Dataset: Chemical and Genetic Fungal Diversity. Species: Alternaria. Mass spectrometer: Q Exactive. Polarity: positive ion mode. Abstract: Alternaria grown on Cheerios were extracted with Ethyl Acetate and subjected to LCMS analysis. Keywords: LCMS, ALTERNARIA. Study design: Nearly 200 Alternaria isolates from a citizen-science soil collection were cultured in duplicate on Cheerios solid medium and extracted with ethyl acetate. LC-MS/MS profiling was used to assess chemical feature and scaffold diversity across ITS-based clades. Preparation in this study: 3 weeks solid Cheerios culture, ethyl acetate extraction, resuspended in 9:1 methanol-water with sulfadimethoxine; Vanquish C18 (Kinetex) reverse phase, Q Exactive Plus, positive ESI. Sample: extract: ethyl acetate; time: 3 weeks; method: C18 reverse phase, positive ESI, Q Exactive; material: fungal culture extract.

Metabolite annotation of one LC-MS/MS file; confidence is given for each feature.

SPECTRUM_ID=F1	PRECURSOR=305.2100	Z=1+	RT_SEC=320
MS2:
81.0697|25 C6H9+
109.0645|45 C7H9O+ (loss of C12H20O2)
113.0593|100 C6H9O2+ (loss of C13H20O)
135.1164|26 C10H15+ (loss of C9H14O3)
137.0594|50 C8H9O2+ (loss of C11H20O)
145.1008|25 C11H13+ (loss of C8H16O3)
147.1164|45 C11H15+ (loss of C8H14O3)
163.1112|26 C11H15O+ (loss of C8H14O2)
287.1633|36
305.2102|34 C19H29O3+ (precursor)
Annotation: Ion formula C19H29O3+; adduct and structure open.

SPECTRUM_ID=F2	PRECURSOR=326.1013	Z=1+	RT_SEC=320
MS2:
81.0697|14 C6H9+
93.0696|7 C7H9+
95.0853|11
99.0802|10
107.0852|6 C8H11+
108.0441|8 C6H6NO+
121.1008|7
275.1998|7
311.0778|45 C17H13NO5+•
326.1011|100 C18H16NO5+ (precursor)
Annotation: C18H16NO5+; most likely C18H15NO5 as [M+H]+. No structure assigned.

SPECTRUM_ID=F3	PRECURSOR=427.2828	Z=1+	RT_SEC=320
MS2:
85.0632|11
113.0579|10
123.0801|14 C8H11O+
267.1735|17 C19H23O+ (loss of C8H16O3)
285.1840|73 C19H25O2+ (loss of C8H14O2)
313.2150|16 C21H29O2+ (loss of C6H10O2)
387.2127|12
409.2722|100 C27H37O3+ (loss of H2O)
410.2761|19
427.2855|47 C27H39O4+ (precursor)
Annotation: Ion formula C27H39O4+; adduct and structure open.

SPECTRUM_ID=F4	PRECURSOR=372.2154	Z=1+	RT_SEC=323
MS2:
81.0697|2
138.0545|100 C7H8NO2+
139.0580|4
140.0702|8 C7H10NO2+
182.0807|26 C9H12NO3+ (loss of C13H18O)
300.1948|11 C19H26NO2+ (loss of C3H4O2)
328.1896|5 C20H26NO3+ (loss of C2H4O)
344.2206|20 C21H30NO3+ (loss of CO)
345.2237|3
372.2142|9 C22H30NO4+ (precursor)
Annotation: Ion formula C22H30NO4+; adduct and structure open.

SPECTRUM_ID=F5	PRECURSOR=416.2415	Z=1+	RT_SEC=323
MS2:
102.0547|49 C4H8NO2+
120.0652|79 C4H10NO3+
135.0437|47 C8H7O2+
152.0338|36 C7H6NO3+
188.0548|58 C7H10NO5+
213.1631|40 C16H21+
251.1787|39 C19H23+ (loss of C5H11NO5)
271.2048|100 C19H27O+ (loss of C5H7NO4)
398.2310|47 C24H32NO4+ (loss of H2O)
416.2416|38 C24H34NO5+ (precursor)
Annotation: Ion formula C24H34NO5+; adduct and structure open.

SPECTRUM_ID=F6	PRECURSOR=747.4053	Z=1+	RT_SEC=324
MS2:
163.0360|7 C7H8NaO3+
245.1505|24 C14H22NaO2+
279.1257|2
385.1971|100 C21H30NaO5+
386.2005|14
419.1722|2
Annotation: Ion formula C42H60NaO10+; adduct and structure open. Class: Naphthopyrans.

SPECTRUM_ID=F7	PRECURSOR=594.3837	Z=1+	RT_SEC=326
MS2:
58.0652|20 C3H8N+
157.0966|31 C7H13N2O2+
175.1072|14 C7H15N2O3+
194.1170|100 C11H16NO2+
212.1274|14 C11H18NO3+
368.2539|14 C19H34N3O4+
453.3055|66 C23H41N4O5+ (loss of C7H11NO2)
481.2989|49 C24H41N4O6+ (loss of C6H11NO)
566.3890|31 C29H52N5O6+ (loss of CO)
594.3841|44 C30H52N5O7+ (precursor)
Annotation: C30H52N5O7+; most likely C30H51N5O7 as [M+H]+. No structure assigned. Class: Peptidomimetics.
Candidates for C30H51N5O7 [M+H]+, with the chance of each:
  Destruxin B, CCC(C)C1N=C(O)C2CCCN2C(=O)C(CC(C)C)OC(=O)CCN=C(O)C(C)N(C)C(=O)C(C(C)C)N(C)C1=O (0.11)
  Bursaphelocide-B, CCC(C)C1N=C(O)C2CCCN2C(=O)C(C(C)CC)OC(=O)CCN=C(O)C(C)N(C)C(=O)C(C(C)C)N(C)C1=O (0.04)
  not listed (0.85)

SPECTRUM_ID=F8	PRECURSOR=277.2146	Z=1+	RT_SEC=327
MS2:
67.0541|23 C5H7+
79.0540|21 C6H7+ (loss of C12H22O2)
81.0696|37 C6H9+ (loss of C12H20O2)
93.0696|45 C7H9+ (loss of C11H20O2)
95.0852|42 C7H11+ (loss of C11H18O2)
107.0852|32 C8H11+ (loss of C10H18O2)
121.1008|35
135.1164|32 C10H15+ (loss of C8H14O2)
149.1320|22 C11H17+ (loss of C7H12O2)
277.2151|100 C18H29O2+ (precursor)
Annotation: Ion formula C18H29O2+; adduct and structure open.

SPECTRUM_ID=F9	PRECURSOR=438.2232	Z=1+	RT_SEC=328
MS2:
394.1972|61 C22H29NNaO4+ (loss of C2H4O)
395.2005|9
402.0786|2
420.0973|5
438.2232|100 C24H33NNaO5+ (precursor)
Annotation: C24H33NNaO5+; most likely C24H33NO5 as [M+Na]+. No structure assigned.

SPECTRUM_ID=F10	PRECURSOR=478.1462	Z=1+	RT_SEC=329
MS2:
240.1375|19 C16H18NO+
258.1480|36
396.0848|34 C24H14NO5+ (loss of C2H10O3)
410.1007|59 C25H16NO5+ (loss of CH8O3)
411.1072|23 C22H19O8+ (loss of C4H5N)
428.1113|86 C25H18NO6+ (loss of CH6O2)
429.1171|31
442.1330|28
460.1471|75
478.1494|100 C26H24NO8+ (precursor)
Annotation: C26H24NO8+; most likely C26H23NO8 as [M+H]+. No structure assigned.

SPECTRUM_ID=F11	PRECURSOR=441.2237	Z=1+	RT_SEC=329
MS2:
81.0697|8 C6H9+
150.0545|11
173.0955|7 C12H13O+
193.0467|18 C8H10NaO4+
271.1661|27 C16H24NaO2+ (loss of C8H10O4)
287.1609|21 C16H24NaO3+ (loss of C8H10O3)
301.1764|28 C17H26NaO3+ (loss of C7H8O3)
396.2039|11
423.2446|9
441.2227|100 C24H34NaO6+ (precursor)
Annotation: C24H34NaO6+; most likely C24H34O6 as [M+Na]+. No structure assigned.

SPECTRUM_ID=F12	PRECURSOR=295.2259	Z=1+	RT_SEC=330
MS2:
67.0541|48 C5H7+
81.0697|72 C6H9+
83.0853|34 C6H11+
93.0696|48 C7H9+
95.0852|54 C7H11+
107.0852|37 C8H11+ (loss of C10H20O3)
109.1009|33 C8H13+ (loss of C10H18O3)
121.1008|38
277.2153|100 C18H29O2+ (loss of H2O)
295.2279|37 C18H31O3+ (precursor)
Annotation: Ion formula C18H31O3+; adduct and structure open.

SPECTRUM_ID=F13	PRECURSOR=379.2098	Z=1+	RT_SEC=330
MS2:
69.0698|81 C5H9+
81.0696|72 C6H9+
87.0438|52 C4H7O2+
95.0852|80 C7H11+
107.0852|57 C8H11+
109.1009|100 C8H13+
119.0852|79 C9H11+
133.1008|47 C10H13+
147.1164|49 C11H15+
189.1633|45 C14H21+ (loss of C7H10O6)
Annotation: C21H31O6+; most likely C21H30O6 as [M+H]+. No structure assigned.

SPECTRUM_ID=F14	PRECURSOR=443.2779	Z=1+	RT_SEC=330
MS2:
85.0624|24
113.0569|26
173.0928|21
217.1580|21 C15H21O+
265.1578|44 C19H21O+ (loss of C8H18O4)
311.1992|22 C21H27O2+ (loss of C6H12O3)
407.2562|77 C27H35O3+ (loss of 2 H2O)
425.2663|62 C27H37O4+ (loss of H2O)
426.2254|24
443.2784|100 C27H39O5+ (precursor)
Annotation: Ion formula C27H39O5+; adduct and structure open.

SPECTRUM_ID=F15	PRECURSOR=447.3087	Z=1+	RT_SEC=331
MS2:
85.0645|82 C5H9O+
113.0593|81 C6H9O2+
269.1892|100 C19H25O+ (loss of C8H18O4)
394.2361|46
410.2303|24
411.2875|43 C27H39O3+ (loss of 2 H2O)
412.2459|39
429.2975|68 C27H41O4+ (loss of H2O)
430.2554|52
447.3087|48 C27H43O5+ (precursor)
Annotation: Ion formula C27H43O5+; adduct and structure open. Class: Steroids and steroid derivatives.

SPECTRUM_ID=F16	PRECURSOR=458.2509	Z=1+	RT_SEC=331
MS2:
152.0338|74 C7H6NO3+
170.0443|82 C7H8NO4+
173.1319|61 C13H17+
188.0548|100 C7H10NO5+
192.1014|45 C11H14NO2+
229.1942|75 C17H25+
380.2206|57 C24H30NO3+ (loss of C2H6O3)
398.2312|87 C24H32NO4+ (loss of C2H4O2)
440.2411|61 C26H34NO5+ (loss of H2O)
458.2526|82 C26H36NO6+ (precursor)
Annotation: C26H36NO6+; most likely C26H35NO6 as [M+H]+. No structure assigned.

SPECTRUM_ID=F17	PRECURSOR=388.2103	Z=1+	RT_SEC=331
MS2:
144.0651|26 C6H10NO3+
152.0700|32 C8H10NO2+
173.1319|43 C13H17+
180.0649|37 C9H10NO3+
199.1475|59 C15H19+ (loss of C7H11NO5)
298.1791|28 C19H24NO2+ (loss of C3H6O3)
324.1944|28 C21H26NO2+ (loss of CH2O2 + H2O)
342.2049|99 C21H28NO3+ (loss of CH2O2)
370.1997|32 C22H28NO4+ (loss of H2O)
388.2103|100 C22H30NO5+ (precursor)
Annotation: Ion formula C22H30NO5+; adduct and structure open.

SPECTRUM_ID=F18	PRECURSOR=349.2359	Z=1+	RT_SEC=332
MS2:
81.0696|45 C6H9+
95.0852|30 C7H11+
109.1009|32 C8H13+
123.0436|40 C7H7O2+
141.0542|28 C7H9O3+
209.1893|28 C14H25O+ (loss of C7H8O3)
221.1164|47 C13H17O3+ (loss of C8H16O)
313.2151|31 C21H29O2+ (loss of 2 H2O)
331.2256|38 C21H31O3+ (loss of H2O)
349.2360|100 C21H33O4+ (precursor)
Annotation: Ion formula C21H33O4+; adduct and structure open. Class: Prenol lipids.

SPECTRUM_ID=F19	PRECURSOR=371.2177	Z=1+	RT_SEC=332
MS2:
163.0360|36 C7H8NaO3+
164.0392|1
231.1712|23 C14H24NaO+ (loss of C7H8O3)
232.1747|2
371.2177|100 C21H32NaO4+ (precursor)
Annotation: C21H32NaO4+; most likely C21H32O4 as [M+Na]+. No structure assigned.
Candidates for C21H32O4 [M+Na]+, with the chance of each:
  ACTG toxin B, CC(C)=CCC=C(C)C1CCC(C)(O)C1CC1=C(O)CCC(O)C1=O (0.06)
  CC(C)=CCCC(C)C1(O)CCC2(C)OC3=C(CC21)C(=O)C(O)CC3 (0.06)
  Tricycloalternarene I, CC(C)=CCCC(C)(O)C1CCC2(C)OC3=C(CC12)C(=O)C(O)CC3 (0.04)
  not listed (0.84)

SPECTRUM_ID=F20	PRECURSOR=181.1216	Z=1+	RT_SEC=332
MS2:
79.0540|18 C6H7+ (loss of C5H10O2)
81.0696|46 C6H9+ (loss of C5H8O2)
93.0696|27 C7H9+ (loss of C4H8O2)
107.0852|14 C8H11+ (loss of C3H6O2)
120.0441|13
121.1008|100
135.1164|33 C10H15+ (loss of CH2O2)
145.1007|25 C11H13+ (loss of 2 H2O)
163.1112|33 C11H15O+ (loss of H2O)
181.1216|13 C11H17O2+ (precursor)
Annotation: Ion formula C11H17O2+; adduct and structure open.

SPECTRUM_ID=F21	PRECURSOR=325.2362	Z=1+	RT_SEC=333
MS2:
71.0854|23 C5H11+
81.0696|32 C6H9+
93.0696|28 C7H9+
95.0852|21 C7H11+
99.0801|25 C6H11O+
119.0852|36 C9H11+
121.1008|92
135.1164|60 C10H15+ (loss of C9H18O4)
145.1007|53 C11H13+ (loss of C8H20O4)
163.1112|100 C11H15O+ (loss of C8H18O3)
Annotation: C19H33O4+; most likely C19H32O4 as [M+H]+. No structure assigned.

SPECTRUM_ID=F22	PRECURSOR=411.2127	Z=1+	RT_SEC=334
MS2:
83.0101|5 C2H4NaO2+
105.0696|7 C8H9+
147.1163|7 C11H15+
163.0360|12 C7H8NaO3+
269.1892|6 C19H25O+ (loss of C4H7NaO4)
271.1660|34 C16H24NaO2+ (loss of C7H8O3)
272.1694|4
351.1920|12 C21H28NaO3+ (loss of C2H4O2)
375.1041|23
411.2125|100 C23H32NaO5+ (precursor)
Annotation: C23H32NaO5+; most likely C23H32O5 as [M+Na]+. No structure assigned.

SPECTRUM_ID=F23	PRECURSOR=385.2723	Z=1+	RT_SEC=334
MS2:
81.0696|88 C6H9+
93.0696|72 C7H9+
95.0852|93 C7H11+
107.0852|100 C8H11+
109.1009|67 C8H13+
119.0852|49 C9H11+
121.1008|72
135.1163|55 C10H15+
149.1320|49 C11H17+
385.2722|62 C25H37O3+ (precursor)
Annotation: Putatively terpestacin (C25H38O4, [M+H-H2O]+): C1=C(C)CCC(O)C(C)=CCC2C(C(C)CO)=C(O)C(=O)C2(C)CC=C(C)CC1. Belongs to Organic oxygen compounds > Organooxygen compounds.

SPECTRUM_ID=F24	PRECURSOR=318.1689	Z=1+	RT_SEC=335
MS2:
158.0595|12 C10H8NO+ (loss of C8H16O3)
176.0702|13 C10H10NO2+ (loss of C8H14O2)
236.1425|6 C17H18N+ (loss of CH6O4)
254.1532|41 C17H20NO+ (loss of CH2O2 + H2O)
264.1377|7 C18H18NO+ (loss of 3 H2O)
282.1480|92 C18H20NO2+ (loss of 2 H2O)
283.1514|10
300.1583|100 C18H22NO3+ (loss of H2O)
301.1614|10
318.1685|36 C18H24NO4+ (precursor)
Annotation: Ion formula C18H24NO4+; adduct and structure open.

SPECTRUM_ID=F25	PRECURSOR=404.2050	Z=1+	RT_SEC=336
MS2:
95.0853|31 C7H11+
152.0338|81 C7H6NO3+
152.0701|44 C8H10NO2+
170.0807|40 C8H12NO3+
178.0494|44 C9H8NO3+
196.0599|77 C9H10NO4+
340.1893|33 C21H26NO3+ (loss of CH2O2 + H2O)
345.2028|35
358.2000|67 C21H28NO4+ (loss of CH2O2)
386.1946|100 C22H28NO5+ (loss of H2O)
Annotation: C22H30NO6+; most likely C22H29NO6 as [M+H]+. No structure assigned.

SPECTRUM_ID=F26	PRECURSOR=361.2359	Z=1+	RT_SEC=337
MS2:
95.0488|51 C6H7O+
109.1009|100 C8H13+
123.0436|58 C7H7O2+
145.1007|29 C11H13+
147.1163|31 C11H15+
155.0698|40 C8H11O3+
187.1475|29 C14H19+ (loss of C8H14O4)
189.1632|33 C14H21+ (loss of C8H12O4)
235.1318|29 C14H19O3+ (loss of C8H14O)
343.2257|47 C22H31O3+ (loss of H2O)
Annotation: Ion formula C22H33O4+; adduct and structure open. Class: Prenol lipids.

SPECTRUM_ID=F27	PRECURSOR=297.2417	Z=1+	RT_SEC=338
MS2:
67.0541|39 C5H7+
69.0698|27 C5H9+
71.0854|37 C5H11+
81.0697|72 C6H9+
83.0852|27 C6H11+
95.0852|74 C7H11+
99.0801|37 C6H11O+ (loss of C12H22O2)
109.1009|37 C8H13+ (loss of C10H20O3)
261.2204|28 C18H29O+ (loss of 2 H2O)
279.2312|100 C18H31O2+ (loss of H2O)
Annotation: Ion formula C18H33O3+; adduct and structure open.

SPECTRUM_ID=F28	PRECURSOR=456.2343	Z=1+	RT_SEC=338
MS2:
81.0697|5 C6H9+
95.0853|4 C7H11+
142.0471|15 C4H9NNaO3+
171.1162|5 C13H15+
188.0549|9 C7H10NO5+
227.1788|5 C17H23+
311.1973|15 C19H28NaO2+ (loss of C5H7NO4)
337.1761|9 C20H26NaO3+ (loss of C4H9NO3)
438.2226|6 C24H33NNaO5+ (loss of H2O)
456.2337|100 C24H35NNaO6+ (precursor)
Annotation: C24H35NNaO6+; most likely C24H35NO6 as [M+Na]+. No structure assigned.

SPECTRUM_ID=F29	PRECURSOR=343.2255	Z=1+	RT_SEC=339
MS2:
95.0489|50 C6H7O+
109.1009|100 C8H13+
121.1008|38
123.0437|51 C7H7O2+
145.1008|38 C11H13+ (loss of C11H18O3)
155.0698|42 C8H11O3+ (loss of C14H20)
163.1112|50 C11H15O+ (loss of C11H16O2)
189.1632|31 C14H21+ (loss of C8H10O3)
235.1320|29 C14H19O3+ (loss of C8H12)
343.2260|56 C22H31O3+ (precursor)
Annotation: Ion formula C22H31O3+; adduct and structure open. Possibly an in-source product of F26.

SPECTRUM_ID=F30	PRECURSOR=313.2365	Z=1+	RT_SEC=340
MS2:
69.0698|63 C5H9+
81.0697|85 C6H9+
93.0696|37 C7H9+
95.0853|45 C7H11+
99.0802|62 C6H11O+
121.1008|38
135.1164|52 C10H15+ (loss of C8H18O4)
147.1164|41 C11H15+ (loss of C7H18O4)
277.2153|100 C18H29O2+ (loss of 2 H2O)
295.2260|57 C18H31O3+ (loss of H2O)
Annotation: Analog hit: FA 18:2;O3 | [M+H-H2O]+ | delta +2.0157 | +H2. 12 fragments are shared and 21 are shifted. That gives C18H33O4+. Suggests two more hydrogens (a reduced form). The scaffold is a hypothesis.
